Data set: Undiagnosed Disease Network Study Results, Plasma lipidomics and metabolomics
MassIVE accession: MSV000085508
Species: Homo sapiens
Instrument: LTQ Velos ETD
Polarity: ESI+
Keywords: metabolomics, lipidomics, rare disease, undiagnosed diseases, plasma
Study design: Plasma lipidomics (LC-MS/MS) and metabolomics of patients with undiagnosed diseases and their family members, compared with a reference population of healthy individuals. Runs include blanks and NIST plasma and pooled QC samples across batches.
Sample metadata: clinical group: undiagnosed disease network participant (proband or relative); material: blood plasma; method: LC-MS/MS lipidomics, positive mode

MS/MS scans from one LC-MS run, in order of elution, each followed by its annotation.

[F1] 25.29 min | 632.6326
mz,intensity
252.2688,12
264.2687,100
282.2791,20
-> Head-group and chain ions give ceramide: Cer 18:1;O2/24:0, C42H83NO3, [M+H-H2O]+.
Annotated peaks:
- 252.2688 = C17H34N+
- 264.2687 = C18H34N+
- 282.2791 = C18H36NO+

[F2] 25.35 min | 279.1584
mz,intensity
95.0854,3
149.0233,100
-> C16H23O4+; most likely C16H22O4 as [M+H]+. No structure assigned. Class: Benzene and substituted derivatives. Estimated probability 0.91.
Annotated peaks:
- 149.0233 = C8H5O3+
Structure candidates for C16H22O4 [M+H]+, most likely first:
- Dibutyl phthalate, CCCCOC(=O)c1ccccc1C(=O)OCCCC: 30%
- Diisobutyl phthalate, CC(C)COC(=O)c1ccccc1C(=O)OCC(C)C: 8%
- Octyl hydrogen phthalate, CCCCCCCCOC(=O)c1ccccc1C(=O)O: 6%
- something else: 56%

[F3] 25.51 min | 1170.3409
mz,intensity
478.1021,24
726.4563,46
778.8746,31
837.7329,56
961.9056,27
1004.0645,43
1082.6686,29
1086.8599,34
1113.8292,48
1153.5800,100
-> Unassigned.

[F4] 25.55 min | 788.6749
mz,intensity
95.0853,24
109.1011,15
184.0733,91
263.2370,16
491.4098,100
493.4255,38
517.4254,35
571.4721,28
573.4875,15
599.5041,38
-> triacylglycerol; TG 46:4; C49H86O6; [M+NH4]+.
Annotated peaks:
- 95.0853 = C7H11+
- 109.1011 = C8H13+
- 263.2370 = C18H31O+
- 491.4098 = C31H55O4+
- 493.4255 = C31H57O4+
- 517.4254 = C33H57O4+
- 571.4721 = C37H63O4+
- 573.4875 = C37H65O4+
- 599.5041 = C39H67O4+

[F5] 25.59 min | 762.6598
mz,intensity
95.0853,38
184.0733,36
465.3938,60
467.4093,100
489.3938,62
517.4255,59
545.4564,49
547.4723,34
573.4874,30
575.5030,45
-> [M+NH4]+ of TG 44:3, C47H84O6 (rule-based lipid annotation). Only the total of carbons and double bonds is known.
Annotated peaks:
- 95.0853 = C7H11+
- 465.3938 = C29H53O4+
- 467.4093 = C29H55O4+
- 489.3938 = C31H53O4+
- 517.4255 = C33H57O4+
- 545.4564 = C35H61O4+
- 547.4723 = C35H63O4+
- 573.4874 = C37H65O4+
- 575.5030 = C37H67O4+

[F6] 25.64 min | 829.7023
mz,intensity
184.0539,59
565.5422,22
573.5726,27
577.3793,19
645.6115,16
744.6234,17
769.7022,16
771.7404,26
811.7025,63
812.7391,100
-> Not annotated.

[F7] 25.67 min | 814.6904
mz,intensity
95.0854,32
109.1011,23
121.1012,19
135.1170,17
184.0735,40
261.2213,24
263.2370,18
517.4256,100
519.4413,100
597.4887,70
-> Level 3: TG 48:5 | C51H88O6 | [M+NH4]+.
Annotated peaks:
- 95.0854 = C7H11+
- 109.1011 = C8H13+
- 121.1012 = C9H13+
- 135.1170 = C10H15+
- 261.2213 = C18H29O+
- 263.2370 = C18H31O+
- 517.4256 = C33H57O4+
- 519.4413 = C33H59O4+
- 597.4887 = C39H65O4+

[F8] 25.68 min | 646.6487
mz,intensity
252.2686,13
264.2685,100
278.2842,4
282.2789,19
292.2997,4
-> Fragments are those of a ceramide. Mass fits Cer 18:1;O2/25:0, C43H85NO3, as [M+H-H2O]+.
Annotated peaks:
- 252.2686 = C17H34N+
- 264.2685 = C18H34N+
- 282.2789 = C18H36NO+
- 292.2997 = C20H38N+

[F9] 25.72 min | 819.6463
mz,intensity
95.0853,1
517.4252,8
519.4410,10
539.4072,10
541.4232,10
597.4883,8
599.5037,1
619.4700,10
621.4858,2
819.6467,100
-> C51H88NaO6+; most likely C51H88O6 as [M+Na]+. No structure assigned. Class: Glycerolipids. Estimated probability 0.93.
Annotated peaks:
- 95.0853 = C7H11+
- 517.4252 = C33H57O4+
- 519.4410 = C33H59O4+
- 597.4883 = C39H65O4+
- 599.5037 = C39H67O4+
- 619.4700 = C39H64NaO4+
- 819.6467 = precursor

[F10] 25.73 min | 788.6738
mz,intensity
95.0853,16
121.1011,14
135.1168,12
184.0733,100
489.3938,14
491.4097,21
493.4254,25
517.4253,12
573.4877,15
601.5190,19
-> Lipid: TG 46:4 (C49H86O6, [M+NH4]+). Sum composition; the individual chains are not resolved.
Annotated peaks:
- 95.0853 = C7H11+
- 121.1011 = C9H13+
- 135.1168 = C10H15+
- 489.3938 = C31H53O4+
- 491.4097 = C31H55O4+
- 493.4254 = C31H57O4+
- 517.4253 = C33H57O4+
- 573.4877 = C37H65O4+
- 601.5190 = C39H69O4+

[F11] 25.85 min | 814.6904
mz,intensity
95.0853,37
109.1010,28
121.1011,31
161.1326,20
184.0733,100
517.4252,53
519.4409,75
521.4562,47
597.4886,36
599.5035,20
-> [M+NH4]+ of TG 48:5, C51H88O6 (rule-based lipid annotation).
Annotated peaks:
- 95.0853 = C7H11+
- 109.1010 = C8H13+
- 121.1011 = C9H13+
- 161.1326 = C12H17+
- 517.4252 = C33H57O4+
- 519.4409 = C33H59O4+
- 521.4562 = C33H61O4+
- 597.4886 = C39H65O4+
- 599.5035 = C39H67O4+

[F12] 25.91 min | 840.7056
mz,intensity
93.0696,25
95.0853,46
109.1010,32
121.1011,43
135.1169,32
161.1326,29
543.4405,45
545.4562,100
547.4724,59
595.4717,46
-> triacylglycerol; TG 50:6; C53H90O6; [M+NH4]+.
Annotated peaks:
- 93.0696 = C7H9+
- 95.0853 = C7H11+
- 109.1010 = C8H13+
- 121.1011 = C9H13+
- 135.1169 = C10H15+
- 161.1326 = C12H17+
- 543.4405 = C35H59O4+
- 545.4562 = C35H61O4+
- 547.4724 = C35H63O4+
- 595.4717 = C39H63O4+

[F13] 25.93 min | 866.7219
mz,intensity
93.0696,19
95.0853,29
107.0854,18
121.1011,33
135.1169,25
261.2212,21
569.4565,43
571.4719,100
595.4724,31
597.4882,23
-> [M+NH4]+ of TG 52:7, C55H92O6 (rule-based lipid annotation).
Annotated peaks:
- 93.0696 = C7H9+
- 95.0853 = C7H11+
- 107.0854 = C8H11+
- 121.1011 = C9H13+
- 135.1169 = C10H15+
- 261.2212 = C18H29O+
- 569.4565 = C37H61O4+
- 571.4719 = C37H63O4+
- 595.4724 = C39H63O4+
- 597.4882 = C39H65O4+

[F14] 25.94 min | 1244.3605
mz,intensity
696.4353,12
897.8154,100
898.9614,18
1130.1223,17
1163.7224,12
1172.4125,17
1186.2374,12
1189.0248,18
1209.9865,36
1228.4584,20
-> Not annotated.

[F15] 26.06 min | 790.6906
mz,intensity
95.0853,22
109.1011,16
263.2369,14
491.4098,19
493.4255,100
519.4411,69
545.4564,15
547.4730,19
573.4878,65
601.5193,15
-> triacylglycerol; TG 46:3; C49H88O6; [M+NH4]+. Sum composition; the individual chains are not resolved.
Annotated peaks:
- 95.0853 = C7H11+
- 109.1011 = C8H13+
- 263.2369 = C18H31O+
- 491.4098 = C31H55O4+
- 493.4255 = C31H57O4+
- 519.4411 = C33H59O4+
- 545.4564 = C35H61O4+
- 547.4730 = C35H63O4+
- 573.4878 = C37H65O4+
- 601.5193 = C39H69O4+

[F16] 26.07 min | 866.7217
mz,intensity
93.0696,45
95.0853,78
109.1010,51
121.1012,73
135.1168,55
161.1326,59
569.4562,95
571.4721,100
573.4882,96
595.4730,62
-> Lipid: TG 52:7 (C55H92O6, [M+NH4]+).
Annotated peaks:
- 93.0696 = C7H9+
- 95.0853 = C7H11+
- 109.1010 = C8H13+
- 121.1012 = C9H13+
- 135.1168 = C10H15+
- 161.1326 = C12H17+
- 569.4562 = C37H61O4+
- 571.4721 = C37H63O4+
- 573.4882 = C37H65O4+
- 595.4730 = C39H63O4+

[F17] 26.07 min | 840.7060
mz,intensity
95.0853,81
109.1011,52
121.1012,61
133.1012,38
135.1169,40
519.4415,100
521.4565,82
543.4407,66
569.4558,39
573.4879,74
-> Level 3: TG 50:6 | C53H90O6 | [M+NH4]+. Sum composition; the individual chains are not resolved.
Annotated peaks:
- 95.0853 = C7H11+
- 109.1011 = C8H13+
- 121.1012 = C9H13+
- 133.1012 = C10H13+
- 135.1169 = C10H15+
- 519.4415 = C33H59O4+
- 521.4565 = C33H61O4+
- 543.4407 = C35H59O4+
- 569.4558 = C37H61O4+
- 573.4879 = C37H65O4+

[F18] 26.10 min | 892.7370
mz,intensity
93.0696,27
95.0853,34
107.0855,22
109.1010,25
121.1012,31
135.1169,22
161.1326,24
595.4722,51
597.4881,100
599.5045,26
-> Level 3: TG 54:8 | C57H94O6 | [M+NH4]+.
Annotated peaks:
- 93.0696 = C7H9+
- 95.0853 = C7H11+
- 107.0855 = C8H11+
- 109.1010 = C8H13+
- 121.1012 = C9H13+
- 135.1169 = C10H15+
- 161.1326 = C12H17+
- 595.4722 = C39H63O4+
- 597.4881 = C39H65O4+
- 599.5045 = C39H67O4+

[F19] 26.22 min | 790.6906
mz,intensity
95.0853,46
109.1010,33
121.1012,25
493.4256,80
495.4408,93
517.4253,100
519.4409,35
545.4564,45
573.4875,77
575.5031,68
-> triacylglycerol; TG 46:3; C49H88O6; [M+NH4]+.
Annotated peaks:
- 95.0853 = C7H11+
- 109.1010 = C8H13+
- 121.1012 = C9H13+
- 493.4256 = C31H57O4+
- 495.4408 = C31H59O4+
- 517.4253 = C33H57O4+
- 519.4409 = C33H59O4+
- 545.4564 = C35H61O4+
- 573.4875 = C37H65O4+
- 575.5031 = C37H67O4+

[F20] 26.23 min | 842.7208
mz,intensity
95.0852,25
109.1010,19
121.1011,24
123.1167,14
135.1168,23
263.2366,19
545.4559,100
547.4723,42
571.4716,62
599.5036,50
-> Lipid: TG 50:5 (C53H92O6, [M+NH4]+). Sum composition; the individual chains are not resolved.
Annotated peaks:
- 95.0852 = C7H11+
- 109.1010 = C8H13+
- 121.1011 = C9H13+
- 123.1167 = C9H15+
- 135.1168 = C10H15+
- 263.2366 = C18H31O+
- 545.4559 = C35H61O4+
- 547.4723 = C35H63O4+
- 571.4716 = C37H63O4+
- 599.5036 = C39H67O4+

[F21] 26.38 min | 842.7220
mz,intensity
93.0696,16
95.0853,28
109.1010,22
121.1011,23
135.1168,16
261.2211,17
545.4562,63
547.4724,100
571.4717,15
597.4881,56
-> triacylglycerol; TG 50:5; C53H92O6; [M+NH4]+.
Annotated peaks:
- 93.0696 = C7H9+
- 95.0853 = C7H11+
- 109.1010 = C8H13+
- 121.1011 = C9H13+
- 135.1168 = C10H15+
- 261.2211 = C18H29O+
- 545.4562 = C35H61O4+
- 547.4724 = C35H63O4+
- 571.4717 = C37H63O4+
- 597.4881 = C39H65O4+

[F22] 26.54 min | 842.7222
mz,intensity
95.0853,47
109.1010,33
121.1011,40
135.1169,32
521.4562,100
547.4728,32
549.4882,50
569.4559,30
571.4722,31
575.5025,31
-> triacylglycerol; TG 50:5; C53H92O6; [M+NH4]+.
Annotated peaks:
- 95.0853 = C7H11+
- 109.1010 = C8H13+
- 121.1011 = C9H13+
- 135.1169 = C10H15+
- 521.4562 = C33H61O4+
- 547.4728 = C35H63O4+
- 549.4882 = C35H65O4+
- 569.4559 = C37H61O4+
- 571.4722 = C37H63O4+
- 575.5025 = C37H67O4+

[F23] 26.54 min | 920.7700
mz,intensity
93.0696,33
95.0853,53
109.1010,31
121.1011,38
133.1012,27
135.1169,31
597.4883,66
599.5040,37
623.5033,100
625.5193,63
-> triacylglycerol; TG 56:8; C59H98O6; [M+NH4]+. Only the total of carbons and double bonds is known.
Annotated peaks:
- 93.0696 = C7H9+
- 95.0853 = C7H11+
- 109.1010 = C8H13+
- 121.1011 = C9H13+
- 133.1012 = C10H13+
- 135.1169 = C10H15+
- 597.4883 = C39H65O4+
- 599.5040 = C39H67O4+
- 623.5033 = C41H67O4+
- 625.5193 = C41H69O4+

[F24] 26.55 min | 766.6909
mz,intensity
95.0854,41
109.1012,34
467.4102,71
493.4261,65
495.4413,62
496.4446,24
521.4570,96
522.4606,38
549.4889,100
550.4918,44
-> Lipid: TG 44:1 (C47H88O6, [M+NH4]+).
Annotated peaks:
- 95.0854 = C7H11+
- 109.1012 = C8H13+
- 467.4102 = C29H55O4+
- 493.4261 = C31H57O4+
- 495.4413 = C31H59O4+
- 521.4570 = C33H61O4+
- 549.4889 = C35H65O4+

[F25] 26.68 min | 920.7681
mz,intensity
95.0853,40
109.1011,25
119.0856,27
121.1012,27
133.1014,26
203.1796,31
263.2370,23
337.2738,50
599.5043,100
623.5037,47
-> Lipid: TG 56:8 (C59H98O6, [M+NH4]+).
Annotated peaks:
- 95.0853 = C7H11+
- 109.1011 = C8H13+
- 119.0856 = C9H11+
- 121.1012 = C9H13+
- 133.1014 = C10H13+
- 203.1796 = C15H23+
- 263.2370 = C18H31O+
- 337.2738 = C21H37O3+
- 599.5043 = C39H67O4+
- 623.5037 = C41H67O4+

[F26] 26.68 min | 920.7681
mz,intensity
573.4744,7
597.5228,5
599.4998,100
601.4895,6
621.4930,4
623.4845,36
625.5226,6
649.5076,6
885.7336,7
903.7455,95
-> triacylglycerol; TG 56:8; C59H98O6; [M+NH4]+. Only the total of carbons and double bonds is known.
Annotated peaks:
- 597.5228 = C40H69O3+
- 885.7336 = C59H97O5+ loss of H2O + NH3
- 903.7455 = C59H99O6+ loss of NH3

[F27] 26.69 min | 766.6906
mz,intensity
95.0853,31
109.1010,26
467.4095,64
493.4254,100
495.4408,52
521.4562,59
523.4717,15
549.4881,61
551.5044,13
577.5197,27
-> Level 3: TG 44:1 | C47H88O6 | [M+NH4]+.
Annotated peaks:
- 95.0853 = C7H11+
- 109.1010 = C8H13+
- 467.4095 = C29H55O4+
- 493.4254 = C31H57O4+
- 495.4408 = C31H59O4+
- 521.4562 = C33H61O4+
- 523.4717 = C33H63O4+
- 549.4881 = C35H65O4+
- 551.5044 = C35H67O4+
- 577.5197 = C37H69O4+

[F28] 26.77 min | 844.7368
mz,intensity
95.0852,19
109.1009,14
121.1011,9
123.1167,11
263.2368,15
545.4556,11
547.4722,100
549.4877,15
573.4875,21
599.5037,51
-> triacylglycerol; TG 50:4; C53H94O6; [M+NH4]+.
Annotated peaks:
- 95.0852 = C7H11+
- 109.1009 = C8H13+
- 121.1011 = C9H13+
- 123.1167 = C9H15+
- 263.2368 = C18H31O+
- 545.4556 = C35H61O4+
- 547.4722 = C35H63O4+
- 549.4877 = C35H65O4+
- 573.4875 = C37H65O4+
- 599.5037 = C39H67O4+

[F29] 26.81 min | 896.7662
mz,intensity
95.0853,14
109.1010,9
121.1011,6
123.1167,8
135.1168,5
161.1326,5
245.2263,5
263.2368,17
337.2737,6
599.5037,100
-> [M+NH4]+ of TG 54:6, C57H98O6 (rule-based lipid annotation).
Annotated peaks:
- 95.0853 = C7H11+
- 109.1010 = C8H13+
- 121.1011 = C9H13+
- 123.1167 = C9H15+
- 135.1168 = C10H15+
- 161.1326 = C12H17+
- 245.2263 = C18H29+
- 263.2368 = C18H31O+
- 337.2737 = C21H37O3+
- 599.5037 = C39H67O4+

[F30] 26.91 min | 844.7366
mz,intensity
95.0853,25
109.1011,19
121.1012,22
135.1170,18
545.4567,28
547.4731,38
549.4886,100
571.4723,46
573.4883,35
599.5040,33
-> [M+NH4]+ of TG 50:4, C53H94O6 (rule-based lipid annotation).
Annotated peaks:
- 95.0853 = C7H11+
- 109.1011 = C8H13+
- 121.1012 = C9H13+
- 135.1170 = C10H15+
- 545.4567 = C35H61O4+
- 547.4731 = C35H63O4+
- 549.4886 = C35H65O4+
- 571.4723 = C37H63O4+
- 573.4883 = C37H65O4+
- 599.5040 = C39H67O4+

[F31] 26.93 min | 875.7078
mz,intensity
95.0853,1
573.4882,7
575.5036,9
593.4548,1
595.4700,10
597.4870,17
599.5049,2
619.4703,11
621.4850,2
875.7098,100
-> C55H96NaO6+; most likely C55H96O6 as [M+Na]+. No structure assigned. Class: Glycerolipids. Estimated probability 0.96.
Annotated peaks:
- 95.0853 = C7H11+
- 573.4882 = C37H65O4+
- 575.5036 = C37H67O4+
- 599.5049 = C39H67O4+
- 619.4703 = C39H64NaO4+
- 875.7098 = precursor

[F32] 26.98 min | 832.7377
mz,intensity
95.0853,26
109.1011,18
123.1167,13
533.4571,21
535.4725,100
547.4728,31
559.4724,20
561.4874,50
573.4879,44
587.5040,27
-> Lipid: TG 49:3 (C52H94O6, [M+NH4]+).
Annotated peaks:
- 95.0853 = C7H11+
- 109.1011 = C8H13+
- 123.1167 = C9H15+
- 533.4571 = C34H61O4+
- 535.4725 = C34H63O4+
- 547.4728 = C35H63O4+
- 559.4724 = C36H63O4+
- 561.4874 = C36H65O4+
- 573.4879 = C37H65O4+
- 587.5040 = C38H67O4+

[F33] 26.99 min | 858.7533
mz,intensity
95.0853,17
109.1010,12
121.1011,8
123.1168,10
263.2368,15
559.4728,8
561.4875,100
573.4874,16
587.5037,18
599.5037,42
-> Level 3: TG 51:4 | C54H96O6 | [M+NH4]+.
Annotated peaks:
- 95.0853 = C7H11+
- 109.1010 = C8H13+
- 121.1011 = C9H13+
- 123.1168 = C9H15+
- 263.2368 = C18H31O+
- 559.4728 = C36H63O4+
- 561.4875 = C36H65O4+
- 573.4874 = C37H65O4+
- 587.5037 = C38H67O4+
- 599.5037 = C39H67O4+

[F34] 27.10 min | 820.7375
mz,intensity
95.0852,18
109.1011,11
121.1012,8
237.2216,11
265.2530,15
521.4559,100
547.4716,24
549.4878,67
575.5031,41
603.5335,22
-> Lipid: TG 48:2 (C51H94O6, [M+NH4]+).
Annotated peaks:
- 95.0852 = C7H11+
- 109.1011 = C8H13+
- 121.1012 = C9H13+
- 237.2216 = C16H29O+
- 265.2530 = C18H33O+
- 521.4559 = C33H61O4+
- 547.4716 = C35H63O4+
- 549.4878 = C35H65O4+
- 575.5031 = C37H67O4+
- 603.5335 = C39H71O4+

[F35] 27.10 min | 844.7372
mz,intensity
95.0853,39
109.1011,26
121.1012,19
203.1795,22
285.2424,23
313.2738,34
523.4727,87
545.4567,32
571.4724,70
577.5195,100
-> [M+NH4]+ of TG 50:4, C53H94O6 (rule-based lipid annotation).
Annotated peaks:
- 95.0853 = C7H11+
- 109.1011 = C8H13+
- 121.1012 = C9H13+
- 203.1795 = C15H23+
- 285.2424 = C17H33O3+
- 313.2738 = C19H37O3+
- 523.4727 = C33H63O4+
- 545.4567 = C35H61O4+
- 571.4724 = C37H63O4+
- 577.5195 = C37H69O4+

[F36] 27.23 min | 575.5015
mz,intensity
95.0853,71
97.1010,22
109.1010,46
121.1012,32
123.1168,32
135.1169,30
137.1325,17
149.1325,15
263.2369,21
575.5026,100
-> Ion formula C37H67O4+; adduct and structure open. Class: Glycerolipids. Estimated probability 0.99.
Annotated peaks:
- 95.0853 = C7H11+
- 97.1010 = C7H13+
- 109.1010 = C8H13+
- 121.1012 = C9H13+
- 123.1168 = C9H15+
- 135.1169 = C10H15+
- 137.1325 = C10H17+
- 149.1325 = C11H17+
- 263.2369 = C18H31O+
- 575.5026 = precursor

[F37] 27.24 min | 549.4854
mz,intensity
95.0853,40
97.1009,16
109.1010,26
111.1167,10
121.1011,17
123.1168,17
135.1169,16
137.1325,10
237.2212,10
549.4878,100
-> C35H65O4+; most likely C35H66O5 as [M+H-H2O]+. No structure assigned. Class: Glycerolipids. Estimated probability 0.92.
Annotated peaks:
- 95.0853 = C7H11+
- 97.1009 = C7H13+
- 109.1010 = C8H13+
- 111.1167 = C8H15+
- 121.1011 = C9H13+
- 123.1168 = C9H15+
- 135.1169 = C10H15+
- 137.1325 = C10H17+
- 237.2212 = C16H29O+
- 549.4878 = precursor

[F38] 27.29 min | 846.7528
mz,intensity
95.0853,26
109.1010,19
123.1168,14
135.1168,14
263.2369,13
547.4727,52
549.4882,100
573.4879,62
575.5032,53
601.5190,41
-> Level 3: TG 50:3 | C53H96O6 | [M+NH4]+. Sum composition; the individual chains are not resolved.
Annotated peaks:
- 95.0853 = C7H11+
- 109.1010 = C8H13+
- 123.1168 = C9H15+
- 135.1168 = C10H15+
- 263.2369 = C18H31O+
- 547.4727 = C35H63O4+
- 549.4882 = C35H65O4+
- 573.4879 = C37H65O4+
- 575.5032 = C37H67O4+
- 601.5190 = C39H69O4+
